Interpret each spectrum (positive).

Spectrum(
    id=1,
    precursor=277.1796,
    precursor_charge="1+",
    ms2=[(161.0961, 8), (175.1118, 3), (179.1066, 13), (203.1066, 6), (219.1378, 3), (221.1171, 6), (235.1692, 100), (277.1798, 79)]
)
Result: The ion is C17H25O3+. Retention time: 10.3 min.
Peak formulas, by exact mass: 277.1798: C17H25O3+ (precursor); 235.1692: C15H23O2+ (loss of C2H2O); 221.1171: C13H17O3+ (loss of C4H8); 203.1066: C13H15O2+ (loss of C4H10O); 179.1066: C11H15O2+ (loss of C6H10O)

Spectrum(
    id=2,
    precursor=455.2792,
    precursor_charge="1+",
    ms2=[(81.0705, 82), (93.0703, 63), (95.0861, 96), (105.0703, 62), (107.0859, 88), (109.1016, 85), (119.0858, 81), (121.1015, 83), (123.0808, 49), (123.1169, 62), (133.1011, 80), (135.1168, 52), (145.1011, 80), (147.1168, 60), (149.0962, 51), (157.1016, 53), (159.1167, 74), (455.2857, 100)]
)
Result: Not annotated. Retention time: 10.3 min.

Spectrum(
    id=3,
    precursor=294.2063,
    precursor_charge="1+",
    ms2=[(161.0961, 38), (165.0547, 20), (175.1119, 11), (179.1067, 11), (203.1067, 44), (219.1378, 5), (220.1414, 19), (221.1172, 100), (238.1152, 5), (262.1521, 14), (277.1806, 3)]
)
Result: The ion is C17H28NO3+. Retention time: 10.3 min.
Peak formulas, by exact mass: 221.1172: C13H17O3+ (loss of C4H11N); 219.1378: C14H19O2+ (loss of C3H9NO); 179.1067: C11H15O2+; 175.1119: C12H15O+; 165.0547: C9H9O3+

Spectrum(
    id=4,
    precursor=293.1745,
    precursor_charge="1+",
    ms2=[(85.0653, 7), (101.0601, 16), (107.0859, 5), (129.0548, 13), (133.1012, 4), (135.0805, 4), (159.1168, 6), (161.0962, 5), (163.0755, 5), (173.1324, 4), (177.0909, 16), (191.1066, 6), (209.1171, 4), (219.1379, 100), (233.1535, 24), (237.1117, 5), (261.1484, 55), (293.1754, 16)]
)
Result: The ion is C17H25O4+. Retention time: 10.4 min.
Peak formulas, by exact mass: 293.1754: C17H25O4+ (precursor); 261.1484: C16H21O3+ (loss of CH4O); 237.1117: C13H17O4+ (loss of C4H8); 233.1535: C15H21O2+ (loss of C2H4O2); 219.1379: C14H19O2+ (loss of C3H6O2); 209.1171: C12H17O3+ (loss of C5H8O); 191.1066: C12H15O2+; 177.0909: C11H13O2+; 173.1324: C13H17+; 163.0755: C10H11O2+; 129.0548: C6H9O3+; 107.0859: C8H11+; 101.0601: C5H9O2+; 85.0653: C5H9O+

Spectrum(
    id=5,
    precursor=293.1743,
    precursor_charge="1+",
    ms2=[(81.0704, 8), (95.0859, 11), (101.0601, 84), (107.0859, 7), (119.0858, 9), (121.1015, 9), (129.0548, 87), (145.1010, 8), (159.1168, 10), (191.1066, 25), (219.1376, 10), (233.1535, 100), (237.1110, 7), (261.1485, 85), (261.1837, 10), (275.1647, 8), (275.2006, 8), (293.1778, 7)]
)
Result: C17H25O4+; most likely C17H24O4 as [M+H]+. No structure assigned. Retention time: 10.5 min.
Peak formulas, by exact mass: 293.1778: C17H25O4+ (precursor); 275.1647: C17H23O3+ (loss of H2O); 261.1485: C16H21O3+ (loss of CH4O); 233.1535: C15H21O2+ (loss of C2H4O2); 219.1376: C14H19O2+ (loss of C3H6O2); 191.1066: C12H15O2+; 129.0548: C6H9O3+; 119.0858: C9H11+; 107.0859: C8H11+; 101.0601: C5H9O2+; 95.0859: C7H11+; 81.0704: C6H9+
Chance of each structure for C17H24O4 [M+H]+: COC(=O)CCCC(=O)c1cc(C(C)C)c(OC)cc1C 0.11; methyl 5-(4-ethoxy-2,3,6-trimethylphenyl)-5-oxopentanoate, CCOc1cc(C)c(C(=O)CCCC(=O)OC)c(C)c1C 0.06; none of these 0.83

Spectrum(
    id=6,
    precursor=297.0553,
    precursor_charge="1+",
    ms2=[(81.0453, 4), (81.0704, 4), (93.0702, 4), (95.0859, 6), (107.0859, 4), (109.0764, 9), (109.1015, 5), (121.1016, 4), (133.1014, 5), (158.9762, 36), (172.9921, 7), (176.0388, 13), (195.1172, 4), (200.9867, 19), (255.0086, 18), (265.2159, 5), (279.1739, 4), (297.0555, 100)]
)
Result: [M+H]+ of C14H14Cl2N2O: imazalil, C=CCOC(Cn1ccnc1)c1ccc(Cl)cc1Cl, or an isomer much like it. Retention time: 10.6 min.
Peak formulas, by exact mass: 297.0555: C14H15Cl2N2O+ (precursor); 255.0086: C11H9Cl2N2O+ (loss of C3H6); 200.9867: C9H7Cl2O+ (loss of C5H8N2); 176.0388: C11H9Cl+•; 172.9921: C8H7Cl2+; 158.9762: C7H5Cl2+; 109.1015: C8H13+; 109.0764: C6H9N2+; 107.0859: C8H11+; 95.0859: C7H11+; 93.0702: C7H9+; 81.0704: C6H9+; 81.0453: C4H5N2+
Chance of each structure for C14H14Cl2N2O [M+H]+: imazalil, C=CCOC(Cn1ccnc1)c1ccc(Cl)cc1Cl 0.47; none of these 0.53

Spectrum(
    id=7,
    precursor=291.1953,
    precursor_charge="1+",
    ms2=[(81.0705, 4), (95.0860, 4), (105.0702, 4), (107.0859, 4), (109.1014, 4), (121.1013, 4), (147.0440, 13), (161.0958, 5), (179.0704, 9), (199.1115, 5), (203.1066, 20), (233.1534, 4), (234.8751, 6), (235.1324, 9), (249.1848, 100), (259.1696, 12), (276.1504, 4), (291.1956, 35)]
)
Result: The ion is C18H27O3+. Retention time: 10.7 min.
Peak formulas, by exact mass: 291.1956: C18H27O3+ (precursor); 259.1696: C17H23O2+ (loss of CH4O); 249.1848: C16H25O2+ (loss of C2H2O); 235.1324: C14H19O3+ (loss of C4H8); 233.1534: C15H21O2+ (loss of C3H6O); 203.1066: C13H15O2+ (loss of C5H12O); 179.0704: C10H11O3+; 147.0440: C9H7O2+; 105.0702: C8H9+; 95.0860: C7H11+

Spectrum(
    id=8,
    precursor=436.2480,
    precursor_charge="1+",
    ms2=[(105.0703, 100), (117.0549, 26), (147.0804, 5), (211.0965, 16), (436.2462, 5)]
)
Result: The ion is C27H34NO4+. Class: Benzene and substituted derivatives. Retention time: 10.7 min.
Peak formulas, by exact mass: 436.2462: C27H34NO4+ (precursor); 211.0965: C11H15O4+; 147.0804: C10H11O+; 117.0549: C5H9O3+; 105.0703: C8H9+

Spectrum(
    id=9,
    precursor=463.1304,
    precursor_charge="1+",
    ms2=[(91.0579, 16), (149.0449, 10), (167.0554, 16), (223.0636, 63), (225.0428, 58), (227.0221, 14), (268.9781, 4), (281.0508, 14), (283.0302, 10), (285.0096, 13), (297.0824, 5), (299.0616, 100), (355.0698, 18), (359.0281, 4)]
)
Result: C23H25F3N2O5S, [M+H-2H2O]+, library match (level 2). SMILES CC1CN(c2ccc(OC(F)(F)F)cc2)CC(C)N1S(=O)(=O)c1cccc2c1CC(C(=O)O)C2. Retention time: 10.8 min.
Peak formulas, by exact mass: 355.0698: C19H10F3N2O2+; 299.0616: C16H13NO3S+•; 297.0824: C20H10FN2+; 283.0302: C15H9NO3S+•; 281.0508: C16H11NO2S+•; 91.0579: C4H11S+

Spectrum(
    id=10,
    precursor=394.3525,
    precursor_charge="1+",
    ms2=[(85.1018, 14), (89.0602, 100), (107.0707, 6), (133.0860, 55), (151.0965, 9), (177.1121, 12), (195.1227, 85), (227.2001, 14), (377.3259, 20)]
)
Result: C21H48NO5+; most likely C21H44O5 as [M+NH4]+. No structure assigned. Class: Organooxygen compounds. Retention time: 10.9 min.
Peak formulas, by exact mass: 377.3259: C21H45O5+ (loss of NH3); 195.1227: C8H19O5+; 151.0965: C6H15O4+; 107.0707: C4H11O3+; 85.1018: C6H13+
Chance of each structure for C21H44O5 [M+NH4]+: 2-[2-[2-(2-tridecoxyethoxy)ethoxy]ethoxy]ethanol, CCCCCCCCCCCCCOCCOCCOCCOCCO 0.13; 2-[2-[2-(2-tridecan-7-yloxyethoxy)ethoxy]ethoxy]ethanol, CCCCCCC(CCCCCC)OCCOCCOCCOCCO 0.06; CCCCCCCCCCCC(C)OCCOCCOCCOCCO (in silico) 0.04; none of these 0.77

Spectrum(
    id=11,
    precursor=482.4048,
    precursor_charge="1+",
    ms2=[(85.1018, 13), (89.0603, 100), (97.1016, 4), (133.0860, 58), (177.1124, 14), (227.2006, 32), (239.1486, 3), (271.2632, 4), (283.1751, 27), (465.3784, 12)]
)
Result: C25H56NO7+; most likely C25H52O7 as [M+NH4]+. No structure assigned. Class: Organooxygen compounds. Retention time: 11.0 min.
Peak formulas, by exact mass: 465.3784: C25H53O7+ (loss of NH3); 283.1751: C12H27O7+; 227.2006: C14H27O2+; 85.1018: C6H13+
Chance of each structure for C25H52O7 [M+NH4]+: CCCCCCCCCCCCCOCCOCCOCCOCCOCCOCCO 0.30; CC(C)CCCCCCCCCCOCCOCCOCCOCCOCCOCCO 0.09; none of these 0.61

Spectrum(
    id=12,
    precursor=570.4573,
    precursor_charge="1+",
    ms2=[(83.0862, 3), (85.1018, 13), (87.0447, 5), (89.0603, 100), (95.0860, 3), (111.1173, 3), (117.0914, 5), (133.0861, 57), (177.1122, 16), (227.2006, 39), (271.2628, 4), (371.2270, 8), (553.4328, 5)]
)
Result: C29H64NO9+; most likely C29H60O9 as [M+NH4]+. No structure assigned. Class: Organooxygen compounds. Retention time: 11.0 min.
Peak formulas, by exact mass: 553.4328: C29H61O9+ (loss of NH3); 371.2270: C16H35O9+; 227.2006: C14H27O2+; 177.1122: C8H17O4+; 117.0914: C6H13O2+; 89.0603: C4H9O2+; 87.0447: C4H7O2+; 85.1018: C6H13+
Chance of each structure for C29H60O9 [M+NH4]+: CCCCCCCCCCCCCOCCOCCOCCOCCOCCOCCOCCOCCO 0.30; CC(C)CCCCCCCCCCOCCOCCOCCOCCOCCOCCOCCOCCO 0.07; none of these 0.63

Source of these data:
Source given for the study: environmental samples
MS platform: Q Exactive
Preparation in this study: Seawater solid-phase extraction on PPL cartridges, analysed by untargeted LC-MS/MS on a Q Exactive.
Extract: PPL solid-phase extraction
Material: coastal sea water DOM
Title: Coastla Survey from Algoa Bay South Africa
